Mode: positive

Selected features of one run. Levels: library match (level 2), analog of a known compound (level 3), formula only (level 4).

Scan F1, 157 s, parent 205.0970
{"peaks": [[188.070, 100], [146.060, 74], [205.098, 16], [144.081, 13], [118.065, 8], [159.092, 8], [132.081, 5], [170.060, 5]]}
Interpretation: [M+H]+ of Tryptophan (C11H12N2O2); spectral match. NC(Cc1c[nH]c2ccccc12)C(=O)O Ambiguous: O=C(O)CNCc1c[nH]c2ccccc12 fits too. Class: Indoles and derivatives.
Peak formulas, by exact mass: 205.098: C11H13N2O2+ (precursor); 188.070: C11H10NO2+ loss of NH3; 170.060: C11H8NO+ loss of H2O + NH3; 159.092: C10H11N2+ loss of CH2O2; 146.060: C9H8NO+ loss of C2H5NO; 144.081: C10H10N+ loss of CH3NO2; 132.081: C9H10N+ loss of C2H3NO2; 118.065: C8H8N+ loss of C3H5NO2

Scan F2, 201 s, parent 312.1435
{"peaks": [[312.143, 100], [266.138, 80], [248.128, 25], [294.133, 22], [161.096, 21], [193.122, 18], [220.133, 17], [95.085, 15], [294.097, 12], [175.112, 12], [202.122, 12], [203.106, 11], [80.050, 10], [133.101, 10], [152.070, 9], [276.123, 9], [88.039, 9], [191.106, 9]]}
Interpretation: C15H21NO6, seen as [M+H]+. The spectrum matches 3-Pyrrolidineacetic acid, 2-carboxy-4-[(1Z,3E,5R)-5-carboxy-1-methyl-1,3-hexadien-1-yl]-, (2S,3S,4S)-, CC(=CC=CC(C)C(=O)O)C1CNC(C(=O)O)C1CC(=O)O (MSI level 2). Class: Organic acids and derivatives > Carboxylic acids and derivatives.
Peak formulas, by exact mass: 312.143: C15H22NO6+ (precursor); 294.133: C15H20NO5+ loss of H2O; 276.123: C15H18NO4+ loss of 2 H2O; 266.138: C14H20NO4+ loss of CH2O2; 248.128: C14H18NO3+ loss of CH2O2 + H2O; 220.133: C13H18NO2+ loss of C2H4O4; 203.106: C13H15O2+; 202.122: C13H16NO+; 193.122: C12H17O2+; 191.106: C12H15O2+; 175.112: C12H15O+; 161.096: C11H13O+; 152.070: C8H10NO2+; 95.085: C7H11+; 88.039: C3H6NO2+; 80.050: C5H6N+

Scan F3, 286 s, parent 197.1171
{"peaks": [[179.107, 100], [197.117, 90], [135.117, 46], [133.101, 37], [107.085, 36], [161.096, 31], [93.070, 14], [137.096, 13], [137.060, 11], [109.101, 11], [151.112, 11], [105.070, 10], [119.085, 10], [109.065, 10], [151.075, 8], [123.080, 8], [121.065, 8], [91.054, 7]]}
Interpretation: Loliolide, C11H16O3, [M+H]+, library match (level 2). SMILES CC1(C)CC(O)CC2(C)OC(=O)C=C12. (Organoheterocyclic compounds / Benzofurans).
Peak formulas, by exact mass: 197.117: C11H17O3+ (precursor); 179.107: C11H15O2+ loss of H2O; 161.096: C11H13O+ loss of 2 H2O; 151.112: C10H15O+ loss of CH2O2; 151.075: C9H11O2+ loss of C2H6O; 137.096: C9H13O+ loss of C2H4O2; 137.060: C8H9O2+ loss of C3H8O; 135.117: C10H15+ loss of CH2O3; 123.080: C8H11O+ loss of C3H6O2; 121.065: C8H9O+ loss of C3H8O2; 119.085: C9H11+ loss of C2H6O3; 109.101: C8H13+ loss of C3H4O3; 109.065: C7H9O+ loss of C4H8O2; 107.085: C8H11+ loss of C3H6O3; 105.070: C8H9+ loss of C3H8O3; 93.070: C7H9+; 91.054: C7H7+

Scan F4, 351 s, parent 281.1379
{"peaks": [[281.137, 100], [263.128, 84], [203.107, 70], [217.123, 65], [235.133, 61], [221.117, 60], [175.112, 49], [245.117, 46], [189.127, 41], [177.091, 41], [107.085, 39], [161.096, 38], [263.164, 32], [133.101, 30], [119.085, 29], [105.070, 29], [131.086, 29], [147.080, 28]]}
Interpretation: [M+H]+ of C15H20O5; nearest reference C1(C)C(O)C(=O)C(=O)C2(C)CCC3C(C)C(=O)OC3C12, or a close isomer.
Peak formulas, by exact mass: 281.137: C15H21O5+ (precursor); 263.128: C15H19O4+ loss of H2O; 245.117: C15H17O3+ loss of 2 H2O; 235.133: C14H19O3+ loss of CH2O2; 217.123: C14H17O2+ loss of CH2O2 + H2O; 189.127: C13H17O+ loss of C2H4O4; 175.112: C12H15O+; 161.096: C11H13O+; 147.080: C10H11O+; 131.086: C10H11+; 119.085: C9H11+; 107.085: C8H11+; 105.070: C8H9+

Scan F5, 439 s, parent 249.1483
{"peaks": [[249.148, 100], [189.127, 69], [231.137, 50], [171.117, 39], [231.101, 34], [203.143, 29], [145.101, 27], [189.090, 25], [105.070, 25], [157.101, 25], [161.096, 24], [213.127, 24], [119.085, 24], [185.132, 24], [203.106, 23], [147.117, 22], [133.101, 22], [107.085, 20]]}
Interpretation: C15H20O3, [M+H]+: parthenolide or an isomer (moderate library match). C=C1C(=O)OC2C1CCC(C)=CCCC1(C)OC21 Ambiguous: Damsin (C=C1C(=O)OC2C1CCC(C)C1CCC(=O)C12C) fits too. (Prenol lipids).
Peak formulas, by exact mass: 249.148: C15H21O3+ (precursor); 231.137: C15H19O2+ loss of H2O; 213.127: C15H17O+ loss of 2 H2O; 203.143: C14H19O+ loss of CH2O2; 203.106: C13H15O2+ loss of C2H6O; 189.127: C13H17O+ loss of C2H4O2; 189.090: C12H13O2+ loss of C3H8O; 185.132: C14H17+ loss of CH2O2 + H2O; 171.117: C13H15+ loss of C2H6O3; 161.096: C11H13O+ loss of C4H8O2; 157.101: C12H13+ loss of C3H8O3; 147.117: C11H15+; 119.085: C9H11+; 107.085: C8H11+; 105.070: C8H9+

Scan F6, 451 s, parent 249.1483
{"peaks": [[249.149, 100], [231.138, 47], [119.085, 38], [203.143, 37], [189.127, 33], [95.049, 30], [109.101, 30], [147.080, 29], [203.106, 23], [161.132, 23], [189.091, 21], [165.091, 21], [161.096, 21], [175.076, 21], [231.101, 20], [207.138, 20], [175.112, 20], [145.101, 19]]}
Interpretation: C15H20O3, [M+H]+: parthenolide or an isomer (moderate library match). C=C1C(=O)OC2C1CCC(C)=CCCC1(C)OC21 Alternative with the same formula: Damsin (C=C1C(=O)OC2C1CCC(C)C1CCC(=O)C12C). Compound class: Prenol lipids.
Peak formulas, by exact mass: 249.149: C15H21O3+ (precursor); 231.138: C15H19O2+ loss of H2O; 203.143: C14H19O+ loss of CH2O2; 203.106: C13H15O2+ loss of C2H6O; 189.127: C13H17O+ loss of C2H4O2; 189.091: C12H13O2+ loss of C3H8O; 175.112: C12H15O+ loss of C3H6O2; 175.076: C11H11O2+ loss of C4H10O; 161.132: C12H17+ loss of C3H4O3; 161.096: C11H13O+ loss of C4H8O2; 147.080: C10H11O+; 119.085: C9H11+; 109.101: C8H13+

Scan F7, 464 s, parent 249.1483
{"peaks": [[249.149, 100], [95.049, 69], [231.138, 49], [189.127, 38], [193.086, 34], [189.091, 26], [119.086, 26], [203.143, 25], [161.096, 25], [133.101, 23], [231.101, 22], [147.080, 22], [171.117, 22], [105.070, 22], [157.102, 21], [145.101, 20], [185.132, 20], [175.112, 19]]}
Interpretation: Formula C15H20O3 ([M+H]+), rings plus double bonds: 6. No structure assigned.
Peak formulas, by exact mass: 249.149: C15H21O3+ (precursor); 231.138: C15H19O2+ loss of H2O; 203.143: C14H19O+ loss of CH2O2; 193.086: C11H13O3+ loss of C4H8; 189.127: C13H17O+ loss of C2H4O2; 189.091: C12H13O2+ loss of C3H8O; 185.132: C14H17+ loss of CH2O2 + H2O; 175.112: C12H15O+ loss of C3H6O2; 171.117: C13H15+ loss of C2H6O3; 161.096: C11H13O+ loss of C4H8O2; 157.102: C12H13+ loss of C3H8O3; 147.080: C10H11O+; 119.086: C9H11+; 105.070: C8H9+; 95.049: C6H7O+

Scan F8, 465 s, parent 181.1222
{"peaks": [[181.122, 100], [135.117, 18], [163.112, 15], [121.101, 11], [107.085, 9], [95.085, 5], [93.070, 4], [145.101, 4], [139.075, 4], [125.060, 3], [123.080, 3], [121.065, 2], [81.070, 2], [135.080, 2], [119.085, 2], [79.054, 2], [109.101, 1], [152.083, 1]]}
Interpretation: Dihydroactinidiolide, C11H16O2, [M+H]+, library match (level 2). SMILES CC1(C)CCCC2(C)OC(=O)C=C12. Compound class: Benzofurans.
Peak formulas, by exact mass: 181.122: C11H17O2+ (precursor); 163.112: C11H15O+ loss of H2O; 139.075: C8H11O2+ loss of C3H6; 135.117: C10H15+ loss of CH2O2; 125.060: C7H9O2+ loss of C4H8; 123.080: C8H11O+ loss of C3H6O; 121.101: C9H13+ loss of C2H4O2; 121.065: C8H9O+ loss of C3H8O; 119.085: C9H11+ loss of C2H6O2; 109.101: C8H13+ loss of C3H4O2; 107.085: C8H11+ loss of C3H6O2; 95.085: C7H11+ loss of C4H6O2; 93.070: C7H9+ loss of C4H8O2; 81.070: C6H9+; 79.054: C6H7+

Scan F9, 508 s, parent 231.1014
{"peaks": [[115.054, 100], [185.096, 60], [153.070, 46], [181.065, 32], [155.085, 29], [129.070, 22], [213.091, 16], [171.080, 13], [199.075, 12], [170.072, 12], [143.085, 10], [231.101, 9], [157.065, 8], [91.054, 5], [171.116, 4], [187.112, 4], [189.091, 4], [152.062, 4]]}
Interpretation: Level 2: Kawain | C14H14O3 | [M+H]+ | COC1=CC(=O)OC(C=Cc2ccccc2)C1. Belongs to Kavalactones.
Peak formulas, by exact mass: 231.101: C14H15O3+ (precursor); 213.091: C14H13O2+ loss of H2O; 199.075: C13H11O2+ loss of CH4O; 189.091: C12H13O2+ loss of C2H2O; 187.112: C13H15O+ loss of CO2; 185.096: C13H13O+ loss of CH2O2; 181.065: C13H9O+ loss of CH6O2; 171.080: C12H11O+ loss of C2H4O2; 170.072: C12H10O+•; 157.065: C11H9O+ loss of C3H6O2; 155.085: C12H11+ loss of C2H4O3; 153.070: C12H9+ loss of C2H6O3; 143.085: C11H11+ loss of C3H4O3; 129.070: C10H9+; 115.054: C9H7+; 91.054: C7H7+ benzyl/tropylium

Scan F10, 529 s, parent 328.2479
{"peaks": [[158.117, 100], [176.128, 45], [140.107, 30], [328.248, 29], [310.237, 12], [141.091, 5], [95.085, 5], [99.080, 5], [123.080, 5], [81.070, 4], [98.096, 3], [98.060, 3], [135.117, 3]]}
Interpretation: Level 3: C18H33NO4 | [M+H]+ | CC(C)CC1NC(=O)CCCCCCCC(C)OC(=O)CC1O or isomer.
Peak formulas, by exact mass: 328.248: C18H34NO4+ (precursor); 310.237: C18H32NO3+ loss of H2O; 176.128: C8H18NO3+; 158.117: C8H16NO2+; 140.107: C8H14NO+; 135.117: C10H15+; 123.080: C8H11O+

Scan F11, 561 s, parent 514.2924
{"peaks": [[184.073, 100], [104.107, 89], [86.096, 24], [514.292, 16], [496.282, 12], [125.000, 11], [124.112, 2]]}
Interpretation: lysophosphatidylcholine; LPC 18:5; C26H44NO7P; [M+H]+.
Peak formulas, by exact mass: 514.292: C26H45NO7P+ (precursor); 496.282: C26H43NO6P+ loss of H2O; 184.073: C5H15NO4P+; 125.000: C2H6O4P+; 104.107: C5H14NO+; 86.096: C5H12N+

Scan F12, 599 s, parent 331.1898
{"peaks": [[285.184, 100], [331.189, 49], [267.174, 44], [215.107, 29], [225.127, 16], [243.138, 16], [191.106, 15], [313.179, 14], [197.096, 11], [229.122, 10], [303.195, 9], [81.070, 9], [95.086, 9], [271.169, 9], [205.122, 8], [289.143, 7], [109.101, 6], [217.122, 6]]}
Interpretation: Tentative: carnosol (C20H26O4, [M+H]+), Oc1c(O)c(C(C)C)cc2c1C13CCCC(C)(C)C1CC2OC3=O, or a close isomer. Compound class: Lipids and lipid-like molecules / Prenol lipids.
Peak formulas, by exact mass: 331.189: C20H27O4+ (precursor); 313.179: C20H25O3+ loss of H2O; 303.195: C19H27O3+ loss of CO; 289.143: C17H21O4+ loss of C3H6; 285.184: C19H25O2+ loss of CH2O2; 271.169: C18H23O2+ loss of C2H4O2; 267.174: C19H23O+ loss of CH2O2 + H2O; 243.138: C16H19O2+ loss of C4H8O2; 229.122: C15H17O2+; 225.127: C16H17O+; 217.122: C14H17O2+; 215.107: C14H15O2+; 205.122: C13H17O2+; 197.096: C14H13O+; 191.106: C12H15O2+
